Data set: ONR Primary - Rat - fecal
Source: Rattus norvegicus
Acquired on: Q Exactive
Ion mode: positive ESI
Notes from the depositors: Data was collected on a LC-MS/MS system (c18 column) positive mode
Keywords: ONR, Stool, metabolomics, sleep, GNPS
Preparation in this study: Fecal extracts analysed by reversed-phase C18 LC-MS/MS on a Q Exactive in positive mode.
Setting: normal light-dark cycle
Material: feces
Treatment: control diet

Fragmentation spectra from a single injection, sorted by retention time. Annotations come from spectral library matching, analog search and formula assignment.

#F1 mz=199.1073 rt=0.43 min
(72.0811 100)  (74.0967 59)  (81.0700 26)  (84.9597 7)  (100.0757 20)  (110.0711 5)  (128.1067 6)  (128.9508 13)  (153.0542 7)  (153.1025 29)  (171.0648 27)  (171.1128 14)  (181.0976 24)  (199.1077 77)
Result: Ion formula C9H15N2O3+; adduct and structure open.
Chance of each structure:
  1-[(2S)-2-amino-3-methylbutanoyl]pyrrolidine-2,5-dione, CC(C)C(N)C(=O)N1C(=O)CCC1=O as [M+H]+: 0.10
  2-[(2-acetamidoacetyl)amino]-3-methylbutanoic acid, CC(=O)NCC(=O)NC(C(=O)O)C(C)C as [M+H-H2O]+: 0.03
  CC(=O)C1NC(=O)C(C(C)C)NC1=O as [M+H]+ (in silico): 0.03
  other: 0.84

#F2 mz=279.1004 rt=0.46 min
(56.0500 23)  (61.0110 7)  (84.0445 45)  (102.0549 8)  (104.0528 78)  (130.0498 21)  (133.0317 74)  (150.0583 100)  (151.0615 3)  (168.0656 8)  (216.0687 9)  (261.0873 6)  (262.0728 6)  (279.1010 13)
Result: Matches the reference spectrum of gamma-Glutamylmethionine. Formula C10H18N2O5S, ion [M+H]+, structure CSCCC(NC(=O)CCC(N)C(=O)O)C(=O)O.

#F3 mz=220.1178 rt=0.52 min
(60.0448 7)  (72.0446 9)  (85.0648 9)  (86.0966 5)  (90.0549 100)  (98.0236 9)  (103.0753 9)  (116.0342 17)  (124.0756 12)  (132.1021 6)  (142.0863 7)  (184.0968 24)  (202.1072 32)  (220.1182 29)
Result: pantothenic acid, C9H17NO5, [M+H]+, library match (level 2). SMILES C(C)(C)(CO)C(O)C(=O)NCCC(=O)O

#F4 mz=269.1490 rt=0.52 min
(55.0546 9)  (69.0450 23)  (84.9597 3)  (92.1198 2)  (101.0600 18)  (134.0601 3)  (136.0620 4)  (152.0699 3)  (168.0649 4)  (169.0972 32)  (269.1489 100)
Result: Best ion formula, uncertain: C13H21N2O4+. Another ion of the same compound would help confirm this.

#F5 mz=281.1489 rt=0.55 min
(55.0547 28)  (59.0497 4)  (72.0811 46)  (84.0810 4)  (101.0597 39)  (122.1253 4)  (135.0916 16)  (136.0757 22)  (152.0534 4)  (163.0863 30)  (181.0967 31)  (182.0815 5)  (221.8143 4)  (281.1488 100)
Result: Ion formula C14H21N2O4+; adduct and structure open. Another ion of the same compound would help confirm this.

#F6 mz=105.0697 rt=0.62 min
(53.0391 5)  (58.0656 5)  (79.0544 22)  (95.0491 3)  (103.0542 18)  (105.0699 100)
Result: Ion formula C8H9+; adduct and structure open.

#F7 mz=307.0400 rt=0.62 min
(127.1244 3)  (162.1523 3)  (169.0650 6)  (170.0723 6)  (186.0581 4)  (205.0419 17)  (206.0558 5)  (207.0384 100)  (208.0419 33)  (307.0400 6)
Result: Unknown.

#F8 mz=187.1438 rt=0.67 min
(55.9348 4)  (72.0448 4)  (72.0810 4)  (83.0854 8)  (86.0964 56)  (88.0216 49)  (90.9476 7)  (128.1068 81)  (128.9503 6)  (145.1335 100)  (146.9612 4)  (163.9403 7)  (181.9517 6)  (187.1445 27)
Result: Putatively N-(5-acetamidopentyl)acetamide (C9H18N2O2, [M+H]+): CC(=O)NCCCCCNC(C)=O

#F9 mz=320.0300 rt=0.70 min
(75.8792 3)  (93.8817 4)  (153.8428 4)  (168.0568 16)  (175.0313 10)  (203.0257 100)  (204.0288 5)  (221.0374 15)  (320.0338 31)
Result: No annotation.

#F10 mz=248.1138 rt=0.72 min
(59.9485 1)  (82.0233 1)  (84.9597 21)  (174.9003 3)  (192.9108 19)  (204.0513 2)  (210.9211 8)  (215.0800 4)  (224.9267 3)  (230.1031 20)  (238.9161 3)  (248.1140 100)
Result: Unassigned.

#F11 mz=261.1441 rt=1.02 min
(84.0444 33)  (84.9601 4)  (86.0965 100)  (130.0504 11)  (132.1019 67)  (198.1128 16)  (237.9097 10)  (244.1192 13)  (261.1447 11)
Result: gamma-Glutamylleucine, C11H20N2O5, [M+H]+, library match (level 2). SMILES O=C(O)C(N)CCC(=O)NC(CC(C)C)C(=O)O Stereochemistry is not determined.

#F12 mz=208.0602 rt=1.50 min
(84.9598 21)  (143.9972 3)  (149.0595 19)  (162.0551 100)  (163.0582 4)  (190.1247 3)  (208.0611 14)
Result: Likely formula C10H9NO4 ([M+H]+, ion C10H10NO4+).

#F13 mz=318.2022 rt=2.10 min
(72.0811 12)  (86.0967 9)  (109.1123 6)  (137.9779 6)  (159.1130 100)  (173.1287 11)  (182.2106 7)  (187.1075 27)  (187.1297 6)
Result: Likely formula C14H27N3O5 ([M+H]+, ion C14H28N3O5+). Class: Carboxylic acids and derivatives.
Chance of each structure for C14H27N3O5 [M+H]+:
  Ser-Val-Leu, CC(C)CC(NC(=O)C(NC(=O)C(N)CO)C(C)C)C(=O)O: 0.15
  Ser-Val-Ile, CCC(C)C(NC(=O)C(NC(=O)C(N)CO)C(C)C)C(=O)O: 0.12
  other: 0.73

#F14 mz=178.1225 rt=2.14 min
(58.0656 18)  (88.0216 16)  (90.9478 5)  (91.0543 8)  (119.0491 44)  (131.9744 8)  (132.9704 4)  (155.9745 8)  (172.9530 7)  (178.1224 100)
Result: Ion formula C11H16NO+; adduct and structure open.
Chance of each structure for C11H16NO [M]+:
  trimethyl(phenacyl)azanium, C[N+](C)(C)CC(=O)c1ccccc1: 0.23
  (3-formylphenyl)methyl-trimethylazanium, C[N+](C)(C)Cc1cccc(C=O)c1: 0.18
  (2-formylphenyl)methyl-trimethylazanium, C[N+](C)(C)Cc1ccccc1C=O: 0.17
  (4-formylphenyl)methyl-trimethylazanium, C[N+](C)(C)Cc1ccc(C=O)cc1: 0.04
  other: 0.38

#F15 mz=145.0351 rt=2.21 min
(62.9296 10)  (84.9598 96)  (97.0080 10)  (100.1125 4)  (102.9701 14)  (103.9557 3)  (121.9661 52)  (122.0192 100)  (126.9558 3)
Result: Unassigned.

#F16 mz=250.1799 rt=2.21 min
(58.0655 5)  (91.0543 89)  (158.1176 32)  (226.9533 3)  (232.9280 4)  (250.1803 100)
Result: Likely formula C15H24NO2 ([M]+, ion C15H24NO2+).
Chance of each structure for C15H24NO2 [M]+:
  C[N+](C)(CCCCCC(=O)O)Cc1ccccc1 (in silico): 0.23
  other: 0.77

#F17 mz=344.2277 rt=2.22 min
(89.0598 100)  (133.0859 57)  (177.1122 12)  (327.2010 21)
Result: heptaethylene glycol, OCCOCCOCCOCCOCCOCCOCCO; C14H30O8, [M+NH4]+. No standard was run.
Chance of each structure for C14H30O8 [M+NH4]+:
  heptaethylene glycol, OCCOCCOCCOCCOCCOCCOCCO: 0.96
  other: 0.04

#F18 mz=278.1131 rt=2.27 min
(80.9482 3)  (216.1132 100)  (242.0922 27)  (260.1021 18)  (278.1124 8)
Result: Likely formula C13H15N3O4 ([M+H]+, ion C13H16N3O4+).

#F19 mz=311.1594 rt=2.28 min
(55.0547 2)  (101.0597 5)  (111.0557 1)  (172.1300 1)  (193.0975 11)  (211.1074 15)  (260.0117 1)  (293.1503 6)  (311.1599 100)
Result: Best ion formula, uncertain: C15H23N2O5+.
Chance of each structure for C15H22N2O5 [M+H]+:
  5-[[3-(4-carboxybutoxy)-2-pyridinyl]amino]pentanoic acid, O=C(O)CCCCNc1ncccc1OCCCCC(=O)O: 0.31
  O=C(O)CCCCN(CCCCC(=O)O)c1ncccc1O (in silico): 0.03
  other: 0.66

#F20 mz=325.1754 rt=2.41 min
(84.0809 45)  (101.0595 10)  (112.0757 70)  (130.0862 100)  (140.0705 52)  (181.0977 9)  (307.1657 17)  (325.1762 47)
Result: Best ion formula, uncertain: C16H25N2O5+.

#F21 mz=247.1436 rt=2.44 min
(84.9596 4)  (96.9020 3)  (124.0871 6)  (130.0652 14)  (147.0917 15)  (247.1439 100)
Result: Ion formula C14H19N2O2+; adduct and structure open.

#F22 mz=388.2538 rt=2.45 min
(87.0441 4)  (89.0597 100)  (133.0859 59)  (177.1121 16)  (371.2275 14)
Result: Octaethylene glycol, OCCOCCOCCOCCOCCOCCOCCOCCO; C16H34O9, [M+NH4]+. No standard was run. Class: Organooxygen compounds.
Chance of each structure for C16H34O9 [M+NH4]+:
  Octaethylene glycol, OCCOCCOCCOCCOCCOCCOCCOCCO: 0.90
  other: 0.10

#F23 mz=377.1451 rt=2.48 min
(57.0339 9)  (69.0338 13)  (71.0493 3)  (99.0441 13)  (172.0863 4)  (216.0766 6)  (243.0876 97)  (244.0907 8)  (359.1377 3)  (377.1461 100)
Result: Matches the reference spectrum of Riboflavin. Formula C17H20N4O6, ion [M+H]+, structure Cc1cc2nc3c(O)nc(=O)nc-3n(CC(O)C(O)C(O)CO)c2cc1C.

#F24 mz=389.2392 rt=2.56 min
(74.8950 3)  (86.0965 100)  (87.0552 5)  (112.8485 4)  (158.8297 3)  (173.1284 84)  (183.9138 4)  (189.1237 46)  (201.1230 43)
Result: Likely formula C17H32N4O6 ([M+H]+, ion C17H33N4O6+).
Chance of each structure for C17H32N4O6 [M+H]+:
  CC(C)CC(NC(=O)C(N)CO)C(=O)NC(CC(C)C)C(=O)NCC(=O)O (in silico): 0.12
  CCC(C)C(NC(=O)C(N)CO)C(=O)NC(CC(C)C)C(=O)NCC(=O)O (in silico): 0.03
  other: 0.85

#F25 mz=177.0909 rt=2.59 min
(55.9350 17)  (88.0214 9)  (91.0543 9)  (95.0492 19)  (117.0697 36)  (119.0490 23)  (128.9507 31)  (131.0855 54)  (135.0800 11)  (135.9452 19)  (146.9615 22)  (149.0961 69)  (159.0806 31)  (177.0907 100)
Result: Ion formula C11H13O2+; adduct and structure open.

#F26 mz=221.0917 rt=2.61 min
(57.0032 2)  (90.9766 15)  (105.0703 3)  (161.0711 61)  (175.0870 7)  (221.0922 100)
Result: Likely formula C11H12N2O3 ([M+H]+, ion C11H13N2O3+).

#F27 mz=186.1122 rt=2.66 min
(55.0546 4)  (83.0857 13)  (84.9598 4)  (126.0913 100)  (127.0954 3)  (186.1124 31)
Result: Ion formula C9H16NO3+; adduct and structure open.

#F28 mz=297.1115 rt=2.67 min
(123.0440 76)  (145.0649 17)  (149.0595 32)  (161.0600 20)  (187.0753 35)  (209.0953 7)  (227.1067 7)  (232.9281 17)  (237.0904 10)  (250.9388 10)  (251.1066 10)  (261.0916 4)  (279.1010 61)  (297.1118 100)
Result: Ion formula C18H17O4+; adduct and structure open.

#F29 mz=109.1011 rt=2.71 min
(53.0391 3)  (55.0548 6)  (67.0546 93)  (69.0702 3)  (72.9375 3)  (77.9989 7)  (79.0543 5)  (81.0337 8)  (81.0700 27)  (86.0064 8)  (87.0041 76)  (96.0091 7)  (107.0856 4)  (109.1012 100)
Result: Ion formula C8H13+; adduct and structure open.

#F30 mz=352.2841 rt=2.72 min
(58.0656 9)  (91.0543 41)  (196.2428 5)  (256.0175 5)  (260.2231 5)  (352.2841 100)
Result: Ion formula C21H38NO3+; adduct and structure open.

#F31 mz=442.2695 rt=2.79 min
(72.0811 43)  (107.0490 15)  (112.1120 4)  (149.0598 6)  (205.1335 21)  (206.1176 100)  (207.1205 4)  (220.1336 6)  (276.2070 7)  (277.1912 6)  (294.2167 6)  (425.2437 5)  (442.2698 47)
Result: Likely formula C25H35N3O4 ([M+H]+, ion C25H36N3O4+). Class: Phenols.
Chance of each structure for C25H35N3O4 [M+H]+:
  NCCCCN(CCCNC(=O)CCc1ccc(O)cc1)C(=O)CCc1ccc(O)cc1 (in silico): 0.17
  O=C(CCc1ccc(O)cc1)NCCCCNCCCNC(=O)CCc1ccc(O)cc1 (in silico): 0.03
  other: 0.80

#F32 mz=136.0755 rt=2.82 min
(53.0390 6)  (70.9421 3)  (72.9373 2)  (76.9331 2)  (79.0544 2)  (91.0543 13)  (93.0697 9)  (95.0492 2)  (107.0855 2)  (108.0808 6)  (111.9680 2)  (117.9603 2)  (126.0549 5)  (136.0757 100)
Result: Ion formula C8H10NO+; adduct and structure open.

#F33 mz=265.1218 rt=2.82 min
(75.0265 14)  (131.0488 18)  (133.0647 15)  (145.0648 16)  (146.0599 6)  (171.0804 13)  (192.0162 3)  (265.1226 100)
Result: Ion formula C18H17O2+; adduct and structure open.
